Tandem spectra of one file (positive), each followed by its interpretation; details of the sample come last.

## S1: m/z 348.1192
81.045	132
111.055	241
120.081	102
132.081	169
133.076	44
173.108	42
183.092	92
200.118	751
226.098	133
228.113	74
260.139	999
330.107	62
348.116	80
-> Likely formula C16H17N3O6 ([M+H]+, ion C16H18N3O6+). Elutes at 8.2 min.
Assigned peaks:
- m/z 348.116 precursor
- m/z 260.139 C14H18N3O2+
- m/z 228.113 C13H14N3O+
- m/z 226.098 C13H12N3O+
- m/z 200.118 C12H14N3+
- m/z 183.092 C12H11N2+
- m/z 173.108 C11H13N2+
- m/z 133.076 C8H9N2+
- m/z 132.081 C9H10N+
- m/z 120.081 C8H10N+
- m/z 111.055 C5H7N2O+
- m/z 81.045 C4H5N2+

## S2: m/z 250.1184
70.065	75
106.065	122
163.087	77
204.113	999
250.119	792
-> Likely formula C12H15N3O3 ([M+H]+, ion C12H16N3O3+). Elutes at 8.3 min.
Assigned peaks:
- m/z 250.119 precursor
- m/z 204.113 C11H14N3O+
- m/z 163.087 C9H11N2O+
- m/z 106.065 C7H8N+
- m/z 70.065 C4H8N+

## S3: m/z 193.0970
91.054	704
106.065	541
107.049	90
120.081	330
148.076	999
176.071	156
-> The ion is C10H13N2O2+. Likely class: Carboxylic acids and derivatives. Elutes at 8.2 min.
Assigned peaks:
- m/z 176.071 C10H10NO2+
- m/z 148.076 C9H10NO+
- m/z 120.081 C8H10N+
- m/z 107.049 C7H7O+
- m/z 106.065 C7H8N+
- m/z 91.054 C7H7+

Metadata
Organism or sample type: Penicillium
Instrument: Q Exactive
Material: fungal Filtrate
Extract: methanol-water (1:1)
Method: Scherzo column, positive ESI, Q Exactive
Data set: Tomato Endophyte Positive Mode
MassIVE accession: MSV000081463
